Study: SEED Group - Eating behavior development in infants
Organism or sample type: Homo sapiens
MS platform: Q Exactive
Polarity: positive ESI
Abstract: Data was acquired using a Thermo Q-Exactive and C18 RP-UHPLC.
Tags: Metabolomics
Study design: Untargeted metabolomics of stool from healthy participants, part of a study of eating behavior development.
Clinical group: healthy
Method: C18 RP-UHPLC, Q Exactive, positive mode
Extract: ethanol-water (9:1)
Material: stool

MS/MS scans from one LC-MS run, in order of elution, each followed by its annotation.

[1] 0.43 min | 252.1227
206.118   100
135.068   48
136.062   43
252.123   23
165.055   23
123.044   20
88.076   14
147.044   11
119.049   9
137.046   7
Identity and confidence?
Ion C13H18NO4+, likely [M+H]+ of C13H17NO4; structure open. Class: Carboxylic acids and derivatives.
Peak assignments: 88.076 C4H10NO+ (loss of C9H8O3) | 119.049 C8H7O+ (loss of C5H11NO3) | 123.044 C7H7O2+ (loss of C6H11NO2) | 135.068 C8H9NO+• | 147.044 C9H7O2+ (loss of C4H11NO2) | 165.055 C9H9O3+ (loss of C4H9NO) | 206.118 C12H16NO2+ (loss of CH2O2) | 252.123 C13H18NO4+ precursor
Chance of each structure for C13H17NO4 [M+H]+: CC(=O)C(C)NC(Cc1ccc(O)cc1)C(=O)O (in silico) 0.17 | CC(C)(C=O)NC(Cc1ccc(O)cc1)C(=O)O (in silico) 0.03 | not listed 0.80

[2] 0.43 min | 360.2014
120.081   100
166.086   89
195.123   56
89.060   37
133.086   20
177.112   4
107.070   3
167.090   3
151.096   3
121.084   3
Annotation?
Formula only (level 4): ion C17H30NO7+; adduct uncertain.
Peak assignments: 89.060 C4H9O2+ | 166.086 C9H12NO2+ (loss of C8H18O5) | 177.112 C8H17O4+ (loss of C9H13NO3) | 195.123 C8H19O5+ (loss of C9H11NO2)

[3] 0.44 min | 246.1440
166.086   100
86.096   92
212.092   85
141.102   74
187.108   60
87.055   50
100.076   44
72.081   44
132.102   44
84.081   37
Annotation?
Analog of aspartylleucine (CC(C)CC(NC(=O)C(N)CC(=O)O)C(=O)O); mass difference -0.9840, +HN -O. Ion C10H20N3O4+, neutral C10H19N3O4. The link is tentative.
Peak assignments: 72.081 C4H10N+ (loss of C6H10N2O4) | 84.081 C5H10N+ (loss of C5H10N2O4) | 86.096 C5H12N+ (loss of C5H8N2O4) | 87.055 C3H7N2O+ (loss of C7H13NO3) | 132.102 C6H14NO2+ (loss of C4H6N2O2) | 141.102 C7H13N2O+ (loss of C3H7NO3) | 166.086 C9H12NO2+ (loss of CH8N2O2) | 187.108 C8H15N2O3+ (loss of C2H5NO)

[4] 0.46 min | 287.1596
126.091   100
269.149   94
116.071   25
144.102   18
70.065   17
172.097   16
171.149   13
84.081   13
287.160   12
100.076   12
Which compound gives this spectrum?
Ion C13H23N2O5+, likely [M+H]+ of C13H22N2O5; structure open. Class: Carboxylic acids and derivatives.
Peak assignments: 70.065 C4H8N+ | 84.081 C5H10N+ | 100.076 C5H10NO+ (loss of C8H13NO4) | 116.071 C5H10NO2+ (loss of C8H13NO3) | 126.091 C7H12NO+ (loss of C6H11NO4) | 144.102 C7H14NO2+ (loss of C6H9NO3) | 171.149 C9H19N2O+ (loss of C4H4O4) | 172.097 C8H14NO3+ (loss of C5H9NO2) | 269.149 C13H21N2O4+ (loss of H2O) | 287.160 C13H23N2O5+ precursor

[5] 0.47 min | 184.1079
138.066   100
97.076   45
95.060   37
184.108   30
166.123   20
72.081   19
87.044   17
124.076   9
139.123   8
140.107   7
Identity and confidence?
Ion C8H14N3O2+, likely [M+H]+ of C8H13N3O2; structure open.
Peak assignments: 72.081 C4H10N+ (loss of C4H4N2O2) | 87.044 C4H7O2+ (loss of C4H7N3) | 95.060 C5H7N2+ (loss of C3H7NO2) | 97.076 C5H9N2+ (loss of C3H5NO2) | 124.076 C7H10NO+ (loss of CH4N2O) | 138.066 C6H8N3O+ (loss of C2H6O) | 184.108 C8H14N3O2+ precursor

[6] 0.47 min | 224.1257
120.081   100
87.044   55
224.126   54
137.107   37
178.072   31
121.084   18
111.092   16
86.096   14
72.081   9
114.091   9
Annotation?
The ion is C10H19NNaO3+. Another ion of the same compound would help confirm this.
Peak assignments: 72.081 C4H10N+ (loss of C6H9NaO3) | 86.096 C5H12N+ (loss of C5H7NaO3) | 87.044 C4H7O2+ (loss of C6H12NNaO) | 114.091 C6H12NO+ (loss of C4H7NaO2) | 120.081 C8H10N+ (loss of C2H9NaO3) | 224.126 C10H19NNaO3+ precursor

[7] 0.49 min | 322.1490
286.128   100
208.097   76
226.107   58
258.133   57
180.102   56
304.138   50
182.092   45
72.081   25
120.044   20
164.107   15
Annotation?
Ion C13H24NO8+, likely [M+H]+ of C13H23NO8; structure open. Class: Carboxylic acids and derivatives.
Peak assignments: 72.081 C4H10N+ | 120.044 C7H6NO+ | 164.107 C10H14NO+ (loss of C3H10O7) | 180.102 C10H14NO2+ (loss of C3H10O6) | 208.097 C11H14NO3+ (loss of C2H10O5) | 226.107 C11H16NO4+ (loss of C2H8O4) | 258.133 C12H20NO5+ (loss of CH2O2 + H2O) | 286.128 C13H20NO6+ (loss of 2 H2O) | 304.138 C13H22NO7+ (loss of H2O)

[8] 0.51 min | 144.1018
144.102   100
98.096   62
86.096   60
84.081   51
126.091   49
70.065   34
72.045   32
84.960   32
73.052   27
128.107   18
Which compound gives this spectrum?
The ion is C7H14NO2+.
Peak assignments: 70.065 C4H8N+ (loss of C3H6O2) | 72.045 C3H6NO+ (loss of C4H8O) | 84.081 C5H10N+ (loss of C2H4O2) | 86.096 C5H12N+ (loss of C2H2O2) | 98.096 C6H12N+ (loss of CH2O2) | 126.091 C7H12NO+ (loss of H2O) | 144.102 C7H14NO2+ precursor

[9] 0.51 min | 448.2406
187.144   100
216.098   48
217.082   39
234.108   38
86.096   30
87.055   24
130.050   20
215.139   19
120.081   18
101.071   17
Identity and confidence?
Ion C18H34N5O8+, likely [M+H]+ of C18H33N5O8; structure open. Class: Polypeptides.
Peak assignments: 86.096 C5H12N+ | 87.055 C3H7N2O+ | 101.071 C4H9N2O+ | 120.081 C8H10N+ | 130.050 C5H8NO3+ | 187.144 C9H19N2O2+ | 215.139 C10H19N2O3+ | 216.098 C8H14N3O4+ | 217.082 C8H13N2O5+ | 234.108 C8H16N3O5+
Chance of each structure for C18H33N5O8 [M+H]+: CCC(C)C(NC(=O)C(N)C(C)O)C(=O)NC(CC(N)=O)C(=O)NC(C(=O)O)C(C)O (in silico) 0.07 | CC(C)CC(NC(=O)C(N)C(C)O)C(=O)NC(CC(N)=O)C(=O)NC(C(=O)O)C(C)O (in silico) 0.04 | not listed 0.89

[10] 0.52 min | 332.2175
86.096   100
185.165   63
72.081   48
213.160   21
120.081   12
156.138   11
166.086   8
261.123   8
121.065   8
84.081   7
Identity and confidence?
Ion C15H30N3O5+, likely [M+H]+ of C15H29N3O5; structure open.
Peak assignments: 72.081 C4H10N+ | 84.081 C5H10N+ | 86.096 C5H12N+ | 120.081 C8H10N+ | 121.065 C8H9O+ | 156.138 C9H18NO+ (loss of C6H12N2O4) | 166.086 C9H12NO2+ (loss of C6H18N2O3) | 185.165 C10H21N2O+ (loss of C5H9NO4) | 213.160 C11H21N2O2+ (loss of C4H9NO3)
Chance of each structure for C15H29N3O5 [M+H]+: Leu-Val-Thr, CC(C)CC(N)C(=O)NC(C(=O)NC(C(=O)O)C(C)O)C(C)C 0.09 | Ile-Val-Thr, CCC(C)C(N)C(=O)NC(C(=O)NC(C(=O)O)C(C)O)C(C)C 0.03 | not listed 0.88

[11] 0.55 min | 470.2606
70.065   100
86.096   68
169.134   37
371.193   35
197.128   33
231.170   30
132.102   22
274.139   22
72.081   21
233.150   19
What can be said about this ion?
Ion C21H36N5O7+, likely [M+H]+ of C21H35N5O7; structure open. Class: Polypeptides.
Peak assignments: 70.065 C4H8N+ | 72.081 C4H10N+ | 86.096 C5H12N+ | 132.102 C6H14NO2+ | 169.134 C9H17N2O+ | 197.128 C10H17N2O2+ | 231.170 C11H23N2O3+ | 233.150 C10H21N2O4+ | 274.139 C11H20N3O5+ (loss of C10H16N2O2) | 371.193 C16H27N4O6+ (loss of C5H9NO)
Chance of each structure for C21H35N5O7 [M+H]+: CC(C)C(N)C(=O)N1CCCC1C(=O)N1CCCC1C(=O)NC(C(=O)NCC(=O)O)C(C)O (in silico) 0.22 | not listed 0.78

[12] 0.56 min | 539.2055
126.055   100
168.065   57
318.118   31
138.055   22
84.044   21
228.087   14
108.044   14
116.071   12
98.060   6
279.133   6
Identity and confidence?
Ion C21H35N2O14+, likely [M+H]+ of C21H34N2O14; structure open. Class: Organooxygen compounds.
Peak assignments: 84.044 C4H6NO+ | 98.060 C5H8NO+ | 108.044 C6H6NO+ | 116.071 C5H10NO2+ | 126.055 C6H8NO2+ | 138.055 C7H8NO2+ | 168.065 C8H10NO3+ | 228.087 C10H14NO5+ | 279.133 C14H19N2O4+ | 318.118 C13H20NO8+
Chance of each structure for C21H34N2O14 [M+H]+: (DAG)(NAM)-None, CC(=O)NC1C(OC2C(CO)OC(O)C(NC(C)=O)C2OC(C)C(=O)O)OC(COC(C)=O)C(O)C1O 0.12 | CC(=O)NC1C(O)OC(CO)C(OC2OC(COC(C)=O)C(O)C(OC(C)C(=O)O)C2NC(C)=O)C1O (in silico) 0.08 | (NAG)(DAM)-None, CC(=O)NC1C(OC2C(COC(C)=O)OC(O)C(NC(C)=O)C2OC(C)C(=O)O)OC(CO)C(O)C1O 0.05 | not listed 0.75

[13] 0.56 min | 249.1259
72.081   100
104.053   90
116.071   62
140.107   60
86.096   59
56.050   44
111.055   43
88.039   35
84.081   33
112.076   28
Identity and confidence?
Ion C10H21N2O3S+, likely [M+H]+ of C10H20N2O3S; structure open. Class: Carboxylic acids and derivatives.
Peak assignments: 56.050 C3H6N+ (loss of C7H15NO3S) | 72.081 C4H10N+ (loss of C6H11NO3S) | 84.081 C5H10N+ (loss of C5H11NO3S) | 86.096 C5H12N+ (loss of C5H9NO3S) | 88.039 C3H6NO2+ (loss of C7H15NOS) | 104.053 C4H10NS+ (loss of C6H11NO3) | 111.055 C5H7N2O+ (loss of C5H14O2S) | 112.076 C6H10NO+ (loss of C4H11NO2S) | 116.071 C5H10NO2+ (loss of C5H11NOS) | 140.107 C8H14NO+ (loss of C2H7NO2S)
Chance of each structure for C10H20N2O3S [M+H]+: met-val, CSCCC(N)C(=O)NC(C(=O)O)C(C)C 0.10 | CSCCC(NC(=O)C(N)C(C)C)C(=O)O 0.05 | not listed 0.85

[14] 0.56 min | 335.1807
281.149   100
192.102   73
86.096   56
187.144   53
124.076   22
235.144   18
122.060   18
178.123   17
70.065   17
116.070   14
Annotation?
Tentative composition C14H27N2O7+.
Peak assignments: 70.065 C4H8N+ | 86.096 C5H12N+ | 116.070 C5H10NO2+ | 122.060 C7H8NO+ | 124.076 C7H10NO+ | 178.123 C11H16NO+ (loss of C3H11NO6) | 187.144 C9H19N2O2+ (loss of C5H8O5) | 192.102 C11H14NO2+ (loss of C3H13NO5) | 235.144 C13H19N2O2+ (loss of CH8O5) | 281.149 C14H21N2O4+ (loss of 3 H2O)

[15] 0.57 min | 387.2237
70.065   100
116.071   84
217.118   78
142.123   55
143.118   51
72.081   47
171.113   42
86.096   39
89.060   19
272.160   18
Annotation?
Ion C17H31N4O6+, likely [M+H]+ of C17H30N4O6; structure open. Class: Polypeptides.
Peak assignments: 70.065 C4H8N+ | 72.081 C4H10N+ | 86.096 C5H12N+ | 89.060 C4H9O2+ | 116.071 C5H10NO2+ | 142.123 C8H16NO+ | 143.118 C7H15N2O+ | 171.113 C8H15N2O2+ | 217.118 C9H17N2O4+ (loss of C8H14N2O2) | 272.160 C12H22N3O4+ (loss of C5H9NO2)
Chance of each structure for C17H30N4O6 [M+H]+: CCC(C)C(NC(=O)CN)C(=O)N1CCCC1C(=O)NC(C(=O)O)C(C)O (in silico) 0.07 | CC(C)CC(NC(=O)CN)C(=O)N1CCCC1C(=O)NC(C(=O)O)C(C)O (in silico) 0.03 | not listed 0.90

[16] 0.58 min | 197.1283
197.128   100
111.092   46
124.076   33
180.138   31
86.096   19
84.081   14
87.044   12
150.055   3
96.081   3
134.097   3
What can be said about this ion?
The ion is C10H17N2O2+.
Peak assignments: 84.081 C5H10N+ (loss of C5H7NO2) | 86.096 C5H12N+ (loss of C5H5NO2) | 87.044 C4H7O2+ (loss of C6H10N2) | 96.081 C6H10N+ (loss of C4H7NO2) | 111.092 C6H11N2+ (loss of C4H6O2) | 124.076 C7H10NO+ (loss of C3H7NO) | 134.097 C9H12N+ (loss of CH5NO2) | 197.128 C10H17N2O2+ precursor

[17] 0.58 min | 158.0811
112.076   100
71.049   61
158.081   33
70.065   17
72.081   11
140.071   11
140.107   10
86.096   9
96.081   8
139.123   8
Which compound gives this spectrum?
Ion C7H12NO3+, likely [M+H]+ of C7H11NO3; structure open.
Peak assignments: 70.065 C4H8N+ (loss of C3H4O3) | 71.049 C4H7O+ (loss of C3H5NO2) | 72.081 C4H10N+ (loss of C3H2O3) | 86.096 C5H12N+ (loss of C2O3) | 96.081 C6H10N+ (loss of CH2O3) | 112.076 C6H10NO+ (loss of CH2O2) | 140.071 C7H10NO2+ (loss of H2O) | 158.081 C7H12NO3+ precursor

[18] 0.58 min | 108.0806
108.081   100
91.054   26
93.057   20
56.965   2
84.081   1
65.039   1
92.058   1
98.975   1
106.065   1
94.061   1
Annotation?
Ion C7H10N+, likely [M+H]+ of C7H9N; structure open. Class: Benzene and substituted derivatives.
Peak assignments: 65.039 C5H5+ (loss of C2H5N) | 91.054 C7H7+ (loss of NH3) | 93.057 C6H7N+• | 108.081 C7H10N+ precursor
Chance of each structure for C7H9N [M+H]+: 4-Methylaniline, Cc1ccc(N)cc1 0.19 | o-Toluidine, Cc1ccccc1N 0.15 | not listed 0.66

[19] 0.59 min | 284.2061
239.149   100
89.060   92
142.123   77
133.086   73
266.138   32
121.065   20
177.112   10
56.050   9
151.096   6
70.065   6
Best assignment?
The ion is C12H30NO6+. Class: Organooxygen compounds.
Peak assignments: 89.060 C4H9O2+ (loss of C8H21NO4) | 121.065 C8H9O+ (loss of C4H21NO5) | 151.096 C6H15O4+ (loss of C6H15NO2) | 239.149 C10H23O6+ (loss of C2H7N)

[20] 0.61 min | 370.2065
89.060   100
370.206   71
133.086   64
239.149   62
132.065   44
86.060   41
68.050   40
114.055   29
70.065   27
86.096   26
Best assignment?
Ion C15H32NO9+, likely [M+H]+ of C15H31NO9; structure open. Class: Carboxylic acids and derivatives.
Peak assignments: 68.050 C4H6N+ | 70.065 C4H8N+ | 86.060 C4H8NO+ | 86.096 C5H12N+ | 89.060 C4H9O2+ | 114.055 C5H8NO2+ | 132.065 C5H10NO3+ | 239.149 C10H23O6+ (loss of C5H9NO3) | 370.206 C15H32NO9+ precursor
